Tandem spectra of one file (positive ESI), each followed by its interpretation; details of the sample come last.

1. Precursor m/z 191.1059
strong (>30%): 176.0827 [C11H12O2+•] 191.1060 [C12H15O2+ precursor]
medium (5-30%): 91.0536 [C7H7+] 103.0554 105.0696 [C8H9+] 111.0423 135.0801 [C9H11O+] 161.0575 163.1108 [C11H15O+] 173.0960 [C12H13O+]
Assignment: The ion is C12H15O2+. Possibly formed in the source. RT 1590 s.

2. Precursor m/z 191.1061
strong (>30%): 105.0699 [C8H9+] 161.0598 [C10H9O2+] 176.0829 [C11H12O2+•] 191.1071 [C12H15O2+ precursor]
medium (5-30%): 91.0542 [C7H7+] 111.0433 [C6H7O2+] 115.0537 [C9H7+] 129.0690 [C10H9+] 135.0789 163.1106 [C11H15O+]
Assignment: The ion is C12H15O2+. RT 1591 s.

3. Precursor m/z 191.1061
strong (>30%): 115.0542 [C9H7+] 161.0597 [C10H9O2+] 176.0830 [C11H12O2+•] 191.1061 [C12H15O2+ precursor]
medium (5-30%): 77.0379 [C6H5+] 91.0542 [C7H7+] 105.0695 [C8H9+] 111.0427 128.0611 [C10H8+•] 163.1117 [C11H15O+]
Assignment: The ion is C12H15O2+. RT 1591 s.

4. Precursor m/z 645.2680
strong (>30%): 645.2696 [C32H39F2N4O8+ precursor]
medium (5-30%): 521.2029 537.2263 540.2144 542.2570 585.2491 [C30H35F2N4O6+] 586.2593 595.2217 613.2429 [C31H35F2N4O7+] 627.2582 [C32H37F2N4O7+]
Assignment: Formula C32H38F2N4O8 ([M+H]+), rings plus double bonds: 15. No structure assigned. RT 1592 s.

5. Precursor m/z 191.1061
strong (>30%): 115.0549 [C9H7+] 161.0594 [C10H9O2+] 176.0832 [C11H12O2+•] 191.1065 [C12H15O2+ precursor]
medium (5-30%): 79.0543 [C6H7+] 91.0544 [C7H7+] 105.0699 [C8H9+] 128.0624 [C10H8+•] 135.0801 [C9H11O+] 173.0954 [C12H13O+]
Assignment: The ion is C12H15O2+. RT 1592 s.

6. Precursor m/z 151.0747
strong (>30%): 55.0541 [C4H7+] 67.0547 [C5H7+] 95.0854 [C7H11+] 123.0793 [C8H11O+] 151.0754 [C9H11O2+ precursor]
medium (5-30%): 45.0336 [C2H5O+] 51.0230 [C4H3+] 79.0547 [C6H7+] 105.0432 108.0562 [C7H8O+•]
Assignment: The ion is C9H11O2+. RT 1592 s.
Structure candidates for C9H10O2 [M+H]+, most likely first: 2-Ethyl-4-(2-furanyl)-2-propenal, CCC(C=O)=Cc1ccco1, p=0.28; 2-(furan-3-ylmethylidene)butanal, CCC(C=O)=Cc1ccoc1, p=0.11; 2-(2-Furanyl)-3-methyl-2-butenal, CC(C)=C(C=O)c1ccco1, p=0.04; something else, p=0.57

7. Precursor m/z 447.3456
strong (>30%): 167.0698 [C9H11O3+] 447.3457 [C28H47O4+ precursor]
medium (5-30%): 95.0851 [C7H11+] 137.0608 151.0766 166.0597 177.0907 [C11H13O2+] 179.0696 [C10H11O3+] 181.0493 [C9H9O4+] 193.0870
Assignment: The ion is C28H47O4+. RT 1595 s.
Structure candidates for C28H46O4 [M+H]+, most likely first: Cc1c(O)cc2c(c1C(=O)O)OC(C)(CCCC(C)CCCC(C)CCCC(C)C)CC2, p=0.29; CCCCC=CCCCCCCCCCCCCCC1=C(OC)C(=O)C(C)=C(OC)C1=O, p=0.08; 13'-Carboxy-gamma-tocopherol, Cc1c(O)cc2c(c1C)OC(C)(CCCC(C)CCCC(C)CCCC(C)C(=O)O)CC2, p=0.07; Cc1cc(O)cc2c1OC(C)(CCCC(C)CCCC(C)CCC(C)C(C)C(=O)O)CC2, p=0.06; something else, p=0.50

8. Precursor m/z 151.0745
strong (>30%): 55.0545 [C4H7+] 67.0542 [C5H7+] 69.0336 [C4H5O+] 79.0549 [C6H7+] 95.0850 [C7H11+] 123.0802 [C8H11O+] 151.0753 [C9H11O2+ precursor]
medium (5-30%): 105.0439 105.0703 [C8H9+] 108.0560 [C7H8O+•]
Assignment: Precursor ion composition C9H11O2+; no structure assigned. Co-elutes with scan 7, which gives this ion as a fragment: possibly formed in the source. RT 1595 s.

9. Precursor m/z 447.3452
strong (>30%): 167.0704 [C9H11O3+] 447.3470 [C28H47O4+ precursor]
medium (5-30%): 57.0690 [C4H9+] 83.0854 [C6H11+] 139.0753 [C8H11O2+] 151.0740 [C9H11O2+] 165.0537 [C9H9O3+] 181.0502 207.1012 [C12H15O3+] 429.3389
Assignment: The ion is C28H47O4+. RT 1595 s.

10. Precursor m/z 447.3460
strong (>30%): 167.0695 [C9H11O3+] 181.0489 [C9H9O4+] 447.3469 [C28H47O4+ precursor]
medium (5-30%): 69.0690 [C5H9+] 83.0851 [C6H11+] 111.1154 137.0600 [C8H9O2+] 151.0751 [C9H11O2+] 165.0521 429.3349 [C28H45O3+]
Assignment: Best ion formula, uncertain: C28H47O4+. RT 1596 s.

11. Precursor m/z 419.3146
strong (>30%): 57.0700 [C4H9+] 71.0857 [C5H11+] 85.1005 [C6H13+] 149.0233 [C8H5O3+]
medium (5-30%): 72.0892 127.1479 150.0260
Assignment: Formula C26H42O4, ion [M+H]+. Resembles Diisononyl phthalate (CC(C)CCCCCCOC(=O)c1ccccc1C(=O)OCCCCCCC(C)C) but not peak for peak; possibly an isomer. Class: Benzenoids / Benzene and substituted derivatives. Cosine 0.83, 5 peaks. RT 1604 s.

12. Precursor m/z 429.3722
strong (>30%): 165.0904 [C10H13O2+]
medium (5-30%): 109.1012 [C8H13+] 149.0952 [C10H13O+] 151.0746 [C9H11O2+] 163.1131 164.0805 166.0940 177.0907 [C11H13O2+] 205.1216 [C13H17O2+] 429.3739 [C29H49O2+ precursor]
Assignment: The ion is C29H49O2+. Likely class: Prenol lipids. RT 1608 s.
Structure candidates, most likely first: Cc1c(C)c2c(c(C)c1O)C=CC(C)(CCCC(C)CCCC(C)CCCC(C)C)O2 as [M+H]+, p=0.12; Tocopherylquinone, CC1=C(C)C(=O)C(CCC(C)(O)CCCC(C)CCCC(C)CCCC(C)C)=C(C)C1=O as [M+H-H2O]+, p=0.09; Cc1c(C)c2c(c(C)c1O)CCC(C)(CCCC(C)CCCC(C)CCCC(C)(C)O)O2 as [M+H-H2O]+, p=0.04; 13-hydroxy-alpha-tocopherol, Cc1c(C)c2c(c(C)c1O)CCC(C)(CCCC(C)CCCC(C)CCCC(C)CO)O2 as [M+H-H2O]+, p=0.03; something else, p=0.72

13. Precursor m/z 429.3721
strong (>30%): 151.0760 [C9H11O2+] 165.0906 [C10H13O2+] 429.3716 [C29H49O2+ precursor]
medium (5-30%): 57.0705 [C4H9+] 71.0870 137.0965 [C9H13O+] 163.1123 [C11H15O+] 166.0949 177.0897 [C11H13O2+] 205.1222 [C13H17O2+]
Assignment: The ion is C29H49O2+. RT 1609 s.

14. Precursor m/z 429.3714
strong (>30%): 57.0695 [C4H9+] 165.0906 [C10H13O2+] 429.3735 [C29H49O2+ precursor]
medium (5-30%): 71.0856 [C5H11+] 137.0954 [C9H13O+] 149.0960 [C10H13O+] 151.0741 [C9H11O2+] 163.1125 166.0932 177.0907 [C11H13O2+]
Assignment: The ion is C29H49O2+. Likely class: Prenol lipids. RT 1612 s.
Structure candidates for C29H48O2 [M+H]+, most likely first: Cc1c(C)c2c(c(C)c1O)CCC(C)(C=CCC(C)CCCC(C)CCCC(C)C)O2, p=0.26; something else, p=0.74

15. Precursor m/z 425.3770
strong (>30%): 95.0850 [C7H11+] 105.0692 [C8H9+] 107.0846 [C8H11+] 109.1008 [C8H13+] 119.0852 [C9H11+] 121.1018 [C9H13+] 147.1164 [C11H15+] 425.3746 [C30H49O+ precursor]
medium (5-30%): 123.1168 [C9H15+] 135.1174 [C10H15+]
Assignment: The ion is C30H49O+. RT 1612 s.

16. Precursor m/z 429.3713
strong (>30%): 165.0907 [C10H13O2+] 429.3738 [C29H49O2+ precursor]
medium (5-30%): 57.0701 [C4H9+] 109.1004 [C8H13+] 137.0961 [C9H13O+] 149.0955 [C10H13O+] 163.1112 [C11H15O+] 166.0946 177.0896 191.1054 [C12H15O2+]
Assignment: The ion is C29H49O2+. Likely class: Prenol lipids. RT 1613 s.
Structure candidates for C29H48O2 [M+H]+, most likely first: Cc1c(C)c2c(c(C)c1O)CCC(C)(C=CCC(C)CCCC(C)CCCC(C)C)O2, p=0.26; something else, p=0.74

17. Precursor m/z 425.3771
strong (>30%): 81.0704 [C6H9+] 95.0858 [C7H11+] 107.0856 [C8H11+] 109.1010 [C8H13+] 119.0868 121.1017 [C9H13+] 123.1159 [C9H15+] 135.1168 [C10H15+] 407.3703 425.3773 [C30H49O+ precursor]
Assignment: The ion is C30H49O+. Likely class: Prenol lipids. RT 1613 s.

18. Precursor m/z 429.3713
strong (>30%): 165.0910 [C10H13O2+] 429.3712 [C29H49O2+ precursor]
medium (5-30%): 57.0694 [C4H9+] 71.0851 [C5H11+] 135.0812 137.0953 [C9H13O+] 149.0950 [C10H13O+] 163.1114 [C11H15O+] 177.0914 [C11H13O2+] 205.1208 [C13H17O2+]
Assignment: The ion is C29H49O2+. Likely class: Prenol lipids. RT 1613 s.
Structure candidates for C29H48O2 [M+H]+, most likely first: Cc1c(C)c2c(c(C)c1O)CCC(C)(C=CCC(C)CCCC(C)CCCC(C)C)O2, p=0.26; something else, p=0.74

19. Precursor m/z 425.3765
strong (>30%): 81.0697 [C6H9+] 95.0858 [C7H11+] 109.1014 [C8H13+] 121.1002 [C9H13+] 135.1170 [C10H15+] 299.2713 [C22H35+] 407.3633 425.3762 [C30H49O+ precursor]
medium (5-30%): 133.1010 [C10H13+] 149.1336
Assignment: The ion is C30H49O+. RT 1614 s.

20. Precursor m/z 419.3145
strong (>30%): 57.0700 [C4H9+] 71.0857 [C5H11+] 149.0229 [C8H5O3+]
medium (5-30%): 85.1011 [C6H13+] 127.1471 150.0241
weak (<5%): 58.0725 167.0325
Assignment: Level 3: C26H42O4 | [M+H]+ | Diisononyl phthalate or isomer | CC(C)CCCCCCOC(=O)c1ccccc1C(=O)OCCCCCCC(C)C Could also be Maxacalcitol (C=C1C(=CC=C2CCCC3(C)C2CCC3C(C)OCCC(C)(C)O)CC(O)CC1O). (Benzenoids / Benzene and substituted derivatives). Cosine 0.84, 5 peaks. RT 1616 s.

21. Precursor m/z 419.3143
strong (>30%): 57.0697 [C4H9+] 71.0856 [C5H11+] 85.1016 [C6H13+] 149.0234 [C8H5O3+]
medium (5-30%): 127.1483 [C9H19+] 150.0245 167.0338 [C8H7O4+]
Assignment: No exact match. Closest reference: a known compound, CC(CC(=O)OCC=CCO)C1CCC2C3CCC4CC(O)CCC4(C)C3CCC12C ([M+H]+ 433.3312), shifted by -14.0157 (-CH2). Formula C26H42O4, [M+H]+. Most simply one CH2 fewer (demethylated form or lower homolog), position undetermined. The formula is firmer than the structure. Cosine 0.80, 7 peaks. RT 1617 s.

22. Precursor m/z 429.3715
strong (>30%): 165.0910 [C10H13O2+] 429.3722 [C29H49O2+ precursor]
medium (5-30%): 57.0703 [C4H9+] 71.0858 [C5H11+] 85.1011 [C6H13+] 149.0949 [C10H13O+] 163.1110 [C11H15O+] 164.0828 166.0943 205.1215 [C13H17O2+]
Assignment: The ion is C29H49O2+. Likely class: Prenol lipids. RT 1625 s.
Structure candidates for C29H48O2 [M+H]+, most likely first: Cc1c(C)c2c(c(C)c1O)CCC(C)(C=CCC(C)CCCC(C)CCCC(C)C)O2, p=0.26; something else, p=0.74

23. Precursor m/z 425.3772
strong (>30%): 95.0853 [C7H11+] 109.1005 [C8H13+] 121.1017 [C9H13+] 133.1013 [C10H13+] 177.1648 231.2116 425.3782 [C30H49O+ precursor]
medium (5-30%): 123.1165 [C9H15+] 137.1312 159.1164 [C12H15+]
Assignment: The ion is C30H49O+. RT 1626 s.

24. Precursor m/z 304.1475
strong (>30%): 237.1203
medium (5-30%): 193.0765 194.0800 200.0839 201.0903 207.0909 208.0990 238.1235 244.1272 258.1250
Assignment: Unknown. RT 1626 s.

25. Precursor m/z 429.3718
strong (>30%): 165.0908 [C10H13O2+] 429.3717 [C29H49O2+ precursor]
medium (5-30%): 57.0700 [C4H9+] 109.1000 [C8H13+] 137.0950 [C9H13O+] 149.0975 163.1119 [C11H15O+] 164.0833 [C10H12O2+•] 177.0900 [C11H13O2+] 205.1207
Assignment: The ion is C29H49O2+. Likely class: Prenol lipids. RT 1626 s.
Structure candidates, most likely first: Cc1c(C)c2c(c(C)c1O)C=CC(C)(CCCC(C)CCCC(C)CCCC(C)C)O2 as [M+H]+, p=0.12; Tocopherylquinone, CC1=C(C)C(=O)C(CCC(C)(O)CCCC(C)CCCC(C)CCCC(C)C)=C(C)C1=O as [M+H-H2O]+, p=0.09; Cc1c(C)c2c(c(C)c1O)CCC(C)(CCCC(C)CCCC(C)CCCC(C)(C)O)O2 as [M+H-H2O]+, p=0.04; 13-hydroxy-alpha-tocopherol, Cc1c(C)c2c(c(C)c1O)CCC(C)(CCCC(C)CCCC(C)CCCC(C)CO)O2 as [M+H-H2O]+, p=0.03; something else, p=0.72

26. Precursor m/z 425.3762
strong (>30%): 95.0859 [C7H11+] 107.0848 [C8H11+] 109.1003 [C8H13+] 121.1011 [C9H13+] 123.1151 135.1171 [C10H15+] 137.1315 [C10H17+] 161.1333 407.3641 425.3767 [C30H49O+ precursor]
Assignment: The ion is C30H49O+. Likely class: Prenol lipids. RT 1626 s.
Structure candidates, most likely first: Lupenone, C=C(C)C1CCC2(C)CCC3(C)C(CCC4C5(C)CCC(=O)C(C)(C)C5CCC43C)C12 as [M+H]+, p=0.10; Betulin, C=C(C)C1CCC2(CO)CCC3(C)C(CCC4C5(C)CCC(O)C(C)(C)C5CCC43C)C12 as [M+H-H2O]+, p=0.03; something else, p=0.87

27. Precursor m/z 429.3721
strong (>30%): 165.0910 [C10H13O2+] 429.3716 [C29H49O2+ precursor]
medium (5-30%): 57.0704 [C4H9+] 71.0854 [C5H11+] 107.0851 [C8H11+] 137.0957 [C9H13O+] 149.0953 [C10H13O+] 163.1110 [C11H15O+] 166.0933 205.1219 [C13H17O2+]
Assignment: The ion is C29H49O2+. Likely class: Prenol lipids. RT 1627 s.
Structure candidates for C29H48O2 [M+H]+, most likely first: Cc1c(C)c2c(c(C)c1O)CCC(C)(C=CCC(C)CCCC(C)CCCC(C)C)O2, p=0.26; something else, p=0.74

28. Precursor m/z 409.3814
strong (>30%): 81.0701 [C6H9+] 95.0849 [C7H11+] 123.1164 [C9H15+] 137.1328 [C10H17+] 195.1244
medium (5-30%): 89.0593 107.0855 [C8H11+] 133.1007 [C10H13+] 205.1987 409.3842 [C30H49+ precursor]
Assignment: The ion is C30H49+. RT 1627 s.

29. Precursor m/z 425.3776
strong (>30%): 81.0702 [C6H9+] 95.0858 [C7H11+] 107.0854 [C8H11+] 109.1003 [C8H13+] 119.0855 [C9H11+] 121.1001 [C9H13+] 123.1164 [C9H15+] 133.1015 [C10H13+] 425.3763 [C30H49O+ precursor]
medium (5-30%): 137.1327 [C10H17+]
Assignment: The ion is C30H49O+. RT 1628 s.

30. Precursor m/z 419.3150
strong (>30%): 57.0702 [C4H9+] 71.0856 [C5H11+] 85.1005 [C6H13+] 149.0232 [C8H5O3+]
medium (5-30%): 45.0400 81.0696 127.1472 131.0850 148.8359 149.1285
Assignment: C26H42O4, [M+H]+: Diisononyl phthalate or an isomer (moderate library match). CC(C)CCCCCCOC(=O)c1ccccc1C(=O)OCCCCCCC(C)C. Compound class: Benzenoids > Benzene and substituted derivatives. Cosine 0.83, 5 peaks. RT 1628 s.

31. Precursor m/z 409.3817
strong (>30%): 81.0694 [C6H9+] 95.0854 [C7H11+] 109.0996 123.1161 [C9H15+] 135.1167 [C10H15+] 137.1326 [C10H17+] 409.3844 [C30H49+ precursor]
medium (5-30%): 121.1024 149.1331 [C11H17+] 177.1624
Assignment: The ion is C30H49+. RT 1629 s.

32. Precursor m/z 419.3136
strong (>30%): 149.0233 [C8H5O3+]
medium (5-30%): 55.0573 57.0696 [C4H9+] 71.0853 [C5H11+] 85.1008 [C6H13+] 127.1486 [C9H19+] 305.1726 [C18H25O4+]
weak (<5%): 121.0401 202.0067 380.1906
Assignment: The ion is C26H43O4+. Likely class: Benzene and substituted derivatives. RT 1629 s.

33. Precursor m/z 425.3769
strong (>30%): 81.0697 [C6H9+] 95.0854 [C7H11+] 109.1016 [C8H13+] 121.1004 [C9H13+] 123.1171 [C9H15+] 135.1163 [C10H15+] 407.3693 425.3774 [C30H49O+ precursor]
medium (5-30%): 147.1154 217.1957 [C16H25+]
Assignment: The ion is C30H49O+. Likely class: Prenol lipids. RT 1630 s.
Structure candidates, most likely first: Betulin, C=C(C)C1CCC2(CO)CCC3(C)C(CCC4C5(C)CCC(O)C(C)(C)C5CCC43C)C12 as [M+H-H2O]+, p=0.11; Protopanaxadiol, CC(C)=CCCC(C)(O)C1CCC2(C)C1C(O)CC1C3(C)CCC(O)C(C)(C)C3CCC12C as [M+H-2H2O]+, p=0.07; something else, p=0.82

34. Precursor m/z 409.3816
strong (>30%): 81.0697 [C6H9+] 95.0854 [C7H11+] 107.0859 [C8H11+] 123.1170 [C9H15+] 137.1323 [C10H17+] 409.3836 [C30H49+ precursor]
medium (5-30%): 109.1018 [C8H13+] 121.0995 135.1158 [C10H15+] 407.3695
Assignment: The ion is C30H49+. RT 1630 s.

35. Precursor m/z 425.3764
strong (>30%): 81.0690 [C6H9+] 93.0700 [C7H9+] 95.0847 [C7H11+] 107.0844 [C8H11+] 109.1005 [C8H13+] 121.1009 [C9H13+] 135.1156 [C10H15+] 137.1321 [C10H17+] 407.3685 [C30H47+] 425.3788 [C30H49O+ precursor]
Assignment: The ion is C30H49O+. RT 1631 s.

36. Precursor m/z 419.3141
strong (>30%): 57.0702 [C4H9+] 71.0853 [C5H11+] 149.0232 [C8H5O3+]
medium (5-30%): 85.1018 [C6H13+] 109.1016 121.0280 [C7H5O2+] 127.1484 [C9H19+] 133.0832 150.0247 151.0264
Assignment: Level 3: related to the [M+H]+ ion of a known compound, CC(CC(=O)OCC=CCO)C1CCC2C3CCC4CC(O)CCC4(C)C3CCC12C, with -CH2 (-14.0157 Da). Likely C26H42O4, observed as [M+H]+. Treat the relationship as a lead only. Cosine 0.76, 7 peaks. RT 1632 s.

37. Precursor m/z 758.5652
strong (>30%): 184.0732 [C5H15NO4P+]
medium (5-30%): 86.0957 [C5H12N+] 185.0751 758.5722 [C42H81NO8P+ precursor]
Assignment: Lipid: PC 34:2 (C42H80NO8P, [M+H]+). Sum composition; the individual chains are not resolved. RT 1636 s.

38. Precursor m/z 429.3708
strong (>30%): 165.0909 [C10H13O2+] 429.3734 [C29H49O2+ precursor]
medium (5-30%): 109.1013 [C8H13+] 121.0630 137.0958 [C9H13O+] 163.1108 [C11H15O+] 164.0851 166.0928 191.1050 401.3340
Assignment: The ion is C29H49O2+. RT 1639 s.

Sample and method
Source: Nepenthes x ventrata
Instrument: Bruker Daltonics maXis series
Material: leaf blade
Treatment: untreated (no prey)
Time: 72 h
Extract: polar (methanol buffer)
Method: concentrated injection, positive mode
Project: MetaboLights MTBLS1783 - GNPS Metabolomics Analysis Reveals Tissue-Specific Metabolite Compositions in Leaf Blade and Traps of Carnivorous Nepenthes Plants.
